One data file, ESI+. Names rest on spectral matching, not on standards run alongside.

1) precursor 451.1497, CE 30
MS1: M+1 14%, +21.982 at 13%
84.0448  282 <C4H6NO+>, 102.0551  795 <C4H8NO2+>, 104.0529  115 <C4H10NS+>, 127.0503  161 <C5H7N2O2+>, 145.0611  349 <C5H9N2O3+>, 150.0584  433 <C5H12NO2S+>, 167.0814  152 <C8H11N2O2+>, 173.0559  390 <C6H9N2O4+>, 213.0871  116 <C9H13N2O4+>, 261.0901  372 <C10H17N2O4S+>, 274.1047  173 <C12H18O7+•>, 279.1006  122 <C10H19N2O5S+>, 284.0884  136 <C11H14N3O6+>, 302.0983  999 <C11H16N3O7+>
Call: C16H27N4O9S+; most likely C16H26N4O9S as [M+H]+. No structure assigned. Elutes at 176 s.
Chance of each structure for C16H26N4O9S [M+H]+: CSCCC(NC(=O)C(CCC(=O)O)NC(=O)CNC(=O)C(N)CC(=O)O)C(=O)O (in silico) 13%; not listed 87%

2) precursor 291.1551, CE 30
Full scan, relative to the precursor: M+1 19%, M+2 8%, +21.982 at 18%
70.0651  43 <C4H8N+>, 72.0808  112 <C4H10N+>, 82.0657  46 <C5H8N+>, 84.0813  91 <C5H10N+>, 100.0759  800 <C5H10NO+>, 116.0705  82 <C5H10NO2+>, 118.0862  69 <C5H12NO2+>, 140.0169  162, 146.0814  690 <C6H12NO3+>, 245.1500  435 <C11H21N2O4+ (loss of CH2O2)>, 255.0436  205, 273.0543  648, 273.1447  161 <C12H21N2O5+ (loss of H2O)>, 291.1555  999 <precursor>
Call: Composition C12H23N2O6+; not identified further. Elutes at 176 s.

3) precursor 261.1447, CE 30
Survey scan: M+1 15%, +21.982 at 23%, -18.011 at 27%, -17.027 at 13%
84.0813  493 <C5H10N+>, 86.0967  30, 96.0449  86 <C5H6NO+>, 97.0477  41, 102.0551  36, 129.1023  44 <C6H13N2O+>, 147.1132  31, 156.1022  999 <C8H14NO2+>, 166.0580  38, 215.0925  33, 215.1399  47 <C10H19N2O3+ (loss of CH2O2)>, 219.1353  93, 243.1348  171 <C11H19N2O4+ (loss of H2O)>, 261.1457  174 <precursor>
Call: C11H21N2O5+; most likely C11H20N2O5 as [M+H]+. No structure assigned. Elutes at 176 s.
Chance of each structure for C11H20N2O5 [M+H]+: CC(=O)NC(CCCCNC(=O)C(C)O)C(=O)O (in silico) 13%; not listed 87%

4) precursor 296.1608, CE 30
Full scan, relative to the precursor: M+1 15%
70.0651  49 <C4H8N+>, 84.0812  121 <C5H10N+>, 86.0967  73 <C5H12N+>, 116.0704  27 <C5H10NO2+>, 125.0710  100 <C6H9N2O+>, 128.1071  21 <C7H14NO+>, 130.0865  38 <C6H12NO2+>, 137.0462  34, 179.1178  33 <C10H15N2O+>, 250.1534  34, 252.1700  30 <C13H22N3O2+ (loss of CO2)>, 254.1499  48 <C12H20N3O3+ (loss of C2H2O)>, 278.1505  24 <C14H20N3O3+ (loss of H2O)>, 296.1608  999 <precursor>
Call: Composition C14H22N3O4+; not identified further. Elutes at 177 s.

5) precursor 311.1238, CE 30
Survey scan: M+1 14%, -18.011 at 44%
70.0287  67, 84.0449  277 <C4H6NO+>, 119.0492  88 <C8H7O+>, 123.0443  155 <C7H7O2+>, 130.0502  125 <C5H8NO3+>, 136.0759  672 <C8H10NO+ tyrosine immonium>, 147.0442  99 <C9H7O2+>, 156.0774  76, 165.0549  729 <C9H9O3+>, 182.0814  999 <C9H12NO3+>, 202.0869  95 <C12H12NO2+>, 248.0922  111 <C13H14NO4+ (loss of CH5NO2)>, 294.0976  132 <C14H16NO6+ (loss of NH3)>, 311.1248  386 <precursor>
Call: Putatively Glutamyltyrosine (C14H18N2O6, [M+H]+): NC(CCC(O)=NC(Cc1ccc(O)cc1)C(=O)O)C(=O)O. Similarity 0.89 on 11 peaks. Elutes at 177 s.

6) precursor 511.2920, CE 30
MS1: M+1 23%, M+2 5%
84.0814  100 <C5H10N+>, 98.0969  105 <C6H12N+>, 100.0762  87 <C5H10NO+>, 112.1123  64 <C7H14N+>, 119.0495  48 <C8H7O+>, 155.1181  183 <C8H15N2O+>, 214.1921  52 <C11H24N3O+>, 229.2026  53 <C11H25N4O+>, 251.0703  202 <C16H11O3+>, 265.0863  355 <C17H13O3+>, 322.1464  75, 476.2561  69 <C28H34N3O4+ (loss of H2O + NH3)>, 493.2813  999 <C28H37N4O4+ (loss of H2O)>, 511.2950  891 <precursor>
Call: C28H39N4O5+; most likely C28H38N4O5 as [M+H]+. No structure assigned. Elutes at 178 s.

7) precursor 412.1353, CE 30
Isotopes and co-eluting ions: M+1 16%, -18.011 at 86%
70.0287  201 <C3H4NO+>, 88.0398  359 <C3H6NO2+>, 110.0709  110 <C5H8N3+>, 130.0501  215 <C5H8NO3+>, 136.0758  702 <C8H10NO+>, 158.0451  330 <C6H8NO4+>, 165.0550  382 <C9H9O3+>, 182.0815  979 <C9H12NO3+>, 185.0560  426 <C7H9N2O4+>, 203.0664  258 <C7H11N2O5+>, 231.0616  999 <C8H11N2O6+>, 297.1084  136 <C13H17N2O6+>, 330.1116  101, 348.1197  136 <C16H18N3O6+ (loss of CH2O2 + H2O)>
Call: C17H22N3O9+; most likely C17H21N3O9 as [M+H]+. No structure assigned. Likely class: Polypeptides. Elutes at 178 s.
Chance of each structure for C17H21N3O9 [M+H]+: Asp-Asp-Tyr, NC(CC(=O)O)C(=O)NC(CC(=O)O)C(=O)NC(Cc1ccc(O)cc1)C(=O)O 48%; not listed 52%

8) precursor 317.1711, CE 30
70.0651  131 <C4H8N+>, 72.0806  131 <C4H10N+>, 84.0813  391 <C5H10N+>, 86.0966  112 <C5H12N+>, 115.0865  194 <C5H11N2O+>, 126.0913  121 <C7H12NO+>, 129.1026  175 <C6H13N2O+>, 143.0819  160 <C6H11N2O2+>, 175.1077  384 <C7H15N2O3+>, 211.1438  203 <C11H19N2O2+>, 229.1558  319 <C11H21N2O3+ (loss of C3H4O3)>, 271.1649  287 <C13H23N2O4+ (loss of CH2O2)>, 299.1620  254, 317.1728  999 <precursor>
Call: C14H25N2O6+; most likely C14H24N2O6 as [M+H]+. No structure assigned. Likely class: Carboxylic acids and derivatives. Elutes at 178 s.

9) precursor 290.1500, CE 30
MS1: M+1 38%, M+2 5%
70.0653  26 <C4H8N+>, 72.0808  32 <C4H10N+>, 84.0813  65 <C5H10N+>, 86.0969  58 <C5H12N+>, 116.0704  14 <C5H10NO2+>, 119.0605  123 <C7H7N2+>, 126.0912  14 <C7H12NO+>, 130.0865  27 <C6H12NO2+>, 136.0757  21 <C8H10NO+>, 203.1176  19 <C12H15N2O+ (loss of C3H5NO2)>, 246.1609  32 <C14H20N3O+ (loss of CO2)>, 248.1395  54 <C13H18N3O2+ (loss of C2H2O)>, 273.0543  41, 290.1500  999 <precursor>
Call: C15H20N3O3+; most likely C15H19N3O3 as [M+H]+. No structure assigned. Likely class: Carboxylic acids and derivatives. Elutes at 179 s.
Chance of each structure for C15H19N3O3 [M+H]+: CC(=O)NC(CCCCn1cnc2ccccc21)C(=O)O (in silico) 15%; not listed 85%

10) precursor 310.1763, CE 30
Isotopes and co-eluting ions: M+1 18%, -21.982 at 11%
70.0652  64 <C4H8N+>, 84.0449  56 <C4H6NO+>, 84.0812  83 <C5H10N+>, 136.0759  77 <C8H10NO+>, 165.0546  72 <C9H9O3+>, 182.0815  86 <C9H12NO3+>, 213.1242  42 <C10H17N2O3+ (loss of C5H7NO)>, 219.1494  53 <C13H19N2O+ (loss of C2H5NO3)>, 237.1598  106 <C13H21N2O2+ (loss of C2H3NO2)>, 246.1609  52 <C14H20N3O+ (loss of CH2O2 + H2O)>, 264.1213  49, 264.1705  188 <C14H22N3O2+ (loss of CH2O2)>, 292.1189  69, 310.1761  999 <precursor>
Call: C15H24N3O4+; most likely C15H23N3O4 as [M+H]+. No structure assigned. Elutes at 179 s.

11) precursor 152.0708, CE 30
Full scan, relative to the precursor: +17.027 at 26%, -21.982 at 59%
58.0654  159, 58.9316  45, 59.0493  100 <C3H7O+ (loss of C5H3NO)>, 59.0734  187, 100.0248  36, 107.0493  999 <C7H7O+ (loss of CH3NO)>, 107.9599  113, 111.0102  61, 124.0760  76 <C7H10NO+ (loss of CO)>, 125.8973  43, 125.9648  45, 129.0203  106, 141.8701  46, 152.0708  637 <precursor>
Call: Composition C8H10NO2+; not identified further. Elutes at 180 s.

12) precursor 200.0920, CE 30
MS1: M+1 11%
86.0970  83 <C5H12N+>, 108.0812  39 <C7H10N+ (loss of C2H4O4)>, 122.0601  211 <C7H8NO+ (loss of C2H6O3)>, 128.9506  54, 130.9665  141, 136.0760  248 <C8H10NO+ (loss of CH2O2 + H2O)>, 140.0709  524 <C7H10NO2+ (loss of C2H4O2)>, 148.9773  74, 154.0864  287 <C8H12NO2+ (loss of CH2O2)>, 158.9492  62, 164.0707  83 <C9H10NO2+ (loss of 2 H2O)>, 176.9596  84, 182.0815  484 <C9H12NO3+ (loss of H2O)>, 200.0920  999 <precursor>
Call: Composition C9H14NO4+; not identified further. Elutes at 180 s.
Chance of each structure for C9H13NO4 [M+H]+: 2-(4-acetyl-5-methyl-2-oxopyrrolidin-3-yl)acetic acid, CC(=O)C1C(C)NC(=O)C1CC(=O)O 12%; not listed 88%

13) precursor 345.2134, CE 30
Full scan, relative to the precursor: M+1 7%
70.0652  204 <C4H8N+>, 72.0808  860 <C4H10N+>, 84.0446  114 <C4H6NO+>, 84.0813  417 <C5H10N+>, 86.0970  999 <C5H12N+>, 89.0714  118 <C3H9N2O+>, 116.0707  120 <C5H10NO2+>, 129.1026  207 <C6H13N2O+>, 133.0611  687 <C4H9N2O3+>, 185.1652  776 <C10H21N2O+>, 213.1597  778 <C11H21N2O2+>, 216.1133  138 <C12H14N3O+>, 246.1470  235, 299.1127  122
Call: C15H29N4O5+; most likely C15H28N4O5 as [M+H]+. No structure assigned. Elutes at 181 s.
Chance of each structure for C15H28N4O5 [M+H]+: Val-Leu-Asn, CC(C)CC(NC(=O)C(N)C(C)C)C(=O)NC(CC(N)=O)C(=O)O 21%; Val-Ile-Asn, CCC(C)C(NC(=O)C(N)C(C)C)C(=O)NC(CC(N)=O)C(=O)O 8%; not listed 71%

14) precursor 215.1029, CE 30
55.0548  41 <C4H7+>, 60.0448  78 <C2H6NO+>, 70.0653  185 <C4H8N+>, 72.0808  573 <C4H10N+>, 84.0814  46 <C5H10N+>, 86.0970  85 <C5H12N+>, 99.0920  49 <C5H11N2+>, 113.0351  38, 116.0706  999 <C5H10NO2+ (loss of C4H5NO2)>, 127.0868  329 <C6H11N2O+ (loss of C3H4O3)>, 155.0818  68 <C7H11N2O2+ (loss of C2H4O2)>, 156.0775  34, 197.0924  448 <C9H13N2O3+ (loss of H2O)>, 215.1057  51
Call: C9H15N2O4+; most likely C9H14N2O4 as [M+H]+. No structure assigned. Likely class: Carboxylic acids and derivatives. Elutes at 181 s.
Chance of each structure for C9H14N2O4 [M+H]+: Cairomycin A, CC(C)C1NC(=O)C(CC(=O)O)NC1=O 24%; not listed 76%

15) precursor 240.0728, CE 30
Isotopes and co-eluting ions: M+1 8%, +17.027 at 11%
84.0812  48 <C5H10N+>, 120.0812  21, 194.0675  999 <C7H8N5O2+ (loss of CH2O2)>, 222.0782  27, 240.0721  257 <precursor>
Call: Ion formula probably C8H10N5O4+. Elutes at 183 s.

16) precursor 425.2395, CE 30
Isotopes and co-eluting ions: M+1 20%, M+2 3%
84.0812  15 <C5H10N+>, 86.0969  9, 191.1179  22 <C11H15N2O+>, 210.1604  10, 254.1501  13 <C12H20N3O3+>, 318.2178  72 <C18H28N3O2+>, 320.1971  21 <C17H26N3O3+>, 338.2076  17 <C17H28N3O4+ (loss of C3H5NO2)>, 362.2075  302 <C19H28N3O4+ (loss of CH5NO2)>, 380.2184  46 <C19H30N3O5+ (loss of CH3NO)>, 381.2498  18 <C19H33N4O4+ (loss of CO2)>, 383.2298  28 <C18H31N4O5+ (loss of C2H2O)>, 408.2107  11, 425.2394  999 <precursor>
Call: Composition C20H33N4O6+; not identified further. Likely class: Carboxylic acids and derivatives. Elutes at 183 s.

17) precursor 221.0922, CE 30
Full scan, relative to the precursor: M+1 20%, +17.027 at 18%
60.0447  25, 70.0652  37, 84.0812  33, 86.0968  67, 130.0652  127 <C9H8N+ (loss of C2H5NO3)>, 132.0446  62 <C8H6NO+ (loss of C3H7NO2)>, 157.0764  67 <C10H9N2+ (loss of CH2O2 + H2O)>, 158.0601  253 <C10H8NO+ (loss of CH5NO2)>, 175.0869  999 <C10H11N2O+ (loss of CH2O2)>, 204.0655  22, 206.0686  110 <C10H10N2O3+•>, 211.0014  25, 221.0923  694 <precursor>
Call: C11H13N2O3+; most likely C11H12N2O3 as [M+H]+. No structure assigned. Elutes at 184 s.
Chance of each structure for C11H12N2O3 [M+H]+: Oxindolylalanine, NC(CC1C(=O)Nc2ccccc21)C(=O)O 37%; O=C(O)C1CC2c3ccccc3NOC2N1 4%; 2-(3-amino-2-oxo-3,4-dihydro-1H-quinolin-4-yl)acetic acid, NC1C(=O)Nc2ccccc2C1CC(=O)O 4%; O=C(O)C1CC2(O)c3ccccc3NC2N1 3%; not listed 52%

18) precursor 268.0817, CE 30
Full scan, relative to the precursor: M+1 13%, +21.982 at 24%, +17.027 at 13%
70.0653  44 <C4H8N+>, 73.0468  56, 84.0812  134 <C5H10N+>, 86.0967  67, 104.0346  161 <C3H6NO3+>, 116.0708  43 <C5H10NO2+>, 123.0441  961 <C7H7O2+>, 136.0616  83, 140.0817  161, 165.0548  999 <C9H9O3+>, 209.9501  71, 226.0830  83, 245.2300  102, 254.0768  292
Call: C12H14NO6+; most likely C12H13NO6 as [M+H]+. No structure assigned. Elutes at 184 s.

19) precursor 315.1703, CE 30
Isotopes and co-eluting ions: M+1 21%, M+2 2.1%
70.0653  24 <C4H8N+>, 84.0813  439 <C5H10N+>, 86.0969  18 <C5H12N+>, 130.0865  133 <C6H12NO2+>, 186.0915  399 <C12H12NO+>, 270.1490  114 <C17H20NO2+ (loss of CH3NO)>, 315.1703  999 <precursor>
Call: Composition C18H23N2O3+; not identified further. Elutes at 185 s.

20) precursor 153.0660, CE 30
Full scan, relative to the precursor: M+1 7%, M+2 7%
111.0553  190 <C5H7N2O+ (loss of C2H2O)>, 121.0397  169 <C6H5N2O+ (loss of CH4O)>, 130.0172  26, 139.0504  999 <C6H7N2O2+ (loss of CH2)>, 142.9786  21, 153.0662  70 <precursor>
Call: Composition C7H9N2O2+; not identified further. Elutes at 185 s.

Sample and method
Instrument: Thermo Q Exactive Orbitrap
Sample: run type: pooled QC; material: Feces; chromatography: Reversed phase; Thermo Hypersil GOLD aQ (100 x 2.1mm,1.9um)
Title: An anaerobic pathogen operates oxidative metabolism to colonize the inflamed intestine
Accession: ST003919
